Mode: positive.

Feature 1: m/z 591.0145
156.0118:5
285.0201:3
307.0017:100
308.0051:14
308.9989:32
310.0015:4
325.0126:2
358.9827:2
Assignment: Ion formula C20H18Cl2N8NaO4S2+; adduct and structure open. Class: Benzene and substituted derivatives. Estimated probability 0.97. Elutes at 196 s.

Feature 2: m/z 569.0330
92.0509:3
108.0444:12 <C6H6NO+>
110.0719:2
130.0134:3
132.0169:2
156.0114:100
157.0133:11
158.0072:6
177.2153:3
250.9601:3
275.0602:3
285.0205:64
286.0227:14
287.0152:17
288.0775:3
306.9944:4
322.9742:3
358.9858:3
382.9469:3
393.9829:3
399.0175:3
412.9265:3
Assignment: Ion formula C20H19Cl2N8O4S2+; adduct and structure open. Class: Benzene and substituted derivatives. Estimated probability 1.00. Elutes at 196 s.

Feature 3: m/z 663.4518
80.9485:11
109.0983:8
243.0943:8
284.8181:10
311.1607:8
365.1685:8
383.1425:24 <C22H24O4P+>
401.7468:8
424.3186:8
429.1730:8
439.2015:60 <C26H32O4P+>
440.2124:8
495.2646:100 <C30H40O4P+ (loss of C12H24)>
496.2696:40
497.2690:14
497.3005:14
551.3282:44 <C34H48O4P+ (loss of C8H16)>
552.3260:14
607.3914:33 <C38H56O4P+ (loss of C4H8)>
608.3906:30
661.4730:16
663.4548:21 <C42H64O4P+ (precursor)>
Assignment: Formula C42H63O4P, ion [M+H]+. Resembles Tris(2,4-di-tert-butylphenyl)phosphate (CC(C)(C)c1ccc(OP(=O)(Oc2ccc(C(C)(C)C)cc2C(C)(C)C)Oc2ccc(C(C)(C)C)cc2C(C)(C)C)c(C(C)(C)C)c1) but not peak for peak; possibly an isomer. Compound class: Organic acids and derivatives > Organic phosphoric acids and derivatives. Elutes at 681 s.

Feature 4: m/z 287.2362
96.0884:11
105.0702:30 <C8H9+ (loss of C12H22O)>
107.0868:26 <C8H11+ (loss of C12H20O)>
109.0679:10
119.0871:28 <C9H11+ (loss of C11H20O)>
133.1018:20 <C10H13+ (loss of C10H18O)>
135.0807:63 <C9H11O+ (loss of C11H20)>
137.1373:11
143.0836:10
145.1007:23 <C11H13+ (loss of C9H18O)>
149.1349:21
157.0980:10
159.1147:14
161.0957:18 <C11H13O+ (loss of C9H18)>
171.1186:18 <C13H15+ (loss of C7H16O)>
175.1463:21 <C13H19+ (loss of C7H12O)>
199.1499:21 <C15H19+ (loss of C5H12O)>
213.1636:13 <C16H21+ (loss of C4H10O)>
231.1737:14 <C16H23O+ (loss of C4H8)>
269.2267:18 <C20H29+ (loss of H2O)>
285.2199:36
287.2351:100 <C20H31O+ (precursor)>
Assignment: Ion formula C20H31O+; adduct and structure open. Estimated probability 0.99. Elutes at 511 s.

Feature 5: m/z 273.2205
95.0835:21
97.0676:13
111.0796:30 <C7H11O+ (loss of C12H18)>
119.0866:12 <C9H11+ (loss of C10H18O)>
121.0634:13 <C8H9O+ (loss of C11H20)>
133.1032:11
135.0809:29 <C9H11O+ (loss of C10H18)>
145.1002:19 <C11H13+ (loss of C8H16O)>
149.0941:13
157.1041:12
163.1113:14 <C11H15O+ (loss of C8H14)>
173.0957:21 <C12H13O+ (loss of C7H16)>
173.1311:11 <C13H17+ (loss of C6H12O)>
188.1224:24
189.1644:11 <C14H21+ (loss of C5H8O)>
199.1512:12
201.1644:23 <C15H21+ (loss of C4H8O)>
215.1405:24
219.1717:11
258.1972:59
259.2033:17
273.2198:100 <C19H29O+ (precursor)>
Assignment: Ion formula C19H29O+; adduct and structure open. Estimated probability 0.99. Elutes at 493 s.

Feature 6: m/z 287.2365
105.0708:30 <C8H9+ (loss of C12H22O)>
107.0849:32 <C8H11+ (loss of C12H20O)>
109.1010:38 <C8H13+ (loss of C12H18O)>
119.0865:24 <C9H11+ (loss of C11H20O)>
121.1021:23 <C9H13+ (loss of C11H18O)>
123.0802:26 <C8H11O+ (loss of C12H20)>
123.1147:20
133.0998:27 <C10H13+ (loss of C10H18O)>
135.0784:31
135.1155:22 <C10H15+ (loss of C10H16O)>
145.1008:25 <C11H13+ (loss of C9H18O)>
147.1184:27 <C11H15+ (loss of C9H16O)>
157.0992:31
159.1173:22 <C12H15+ (loss of C8H16O)>
161.1317:26 <C12H17+ (loss of C8H14O)>
165.1268:23 <C11H17O+ (loss of C9H14)>
171.1176:21 <C13H15+ (loss of C7H16O)>
179.1374:25
187.1477:22 <C14H19+ (loss of C6H12O)>
269.2242:25 <C20H29+ (loss of H2O)>
285.2215:22
287.2359:100 <C20H31O+ (precursor)>
Assignment: Ion formula C20H31O+; adduct and structure open. Estimated probability 0.99. Elutes at 501 s.

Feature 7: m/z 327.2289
80.0566:9
81.0700:9 <C6H9+>
93.0691:12
95.0871:18 <C7H11+>
97.1042:7
103.0761:15 <C5H11O2+>
107.0853:13 <C8H11+>
109.1016:14 <C8H13+>
111.0815:7 <C7H11O+>
125.0966:7 <C8H13O+>
139.1122:13 <C9H15O+ (loss of C11H17NaO)>
147.1132:7
149.1283:7
172.1686:8
198.1426:8
208.1455:8
229.2151:11 <C14H29O2+ (loss of C6H3Na)>
279.2396:7
285.2748:17
286.2801:11
296.0330:8
327.2281:100 <C20H32NaO2+ (precursor)>
Assignment: Ion formula C20H32NaO2+; adduct and structure open. Another ion of the same compound would help confirm this. Estimated probability 0.93. Elutes at 474 s.

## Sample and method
Acquired on: maXis
Study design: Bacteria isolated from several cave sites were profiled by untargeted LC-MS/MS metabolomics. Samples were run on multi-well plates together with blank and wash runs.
Sample: run type: blank
Title: Cave Bacteria Metabolic Profiling
Tags: Cave Bacteria
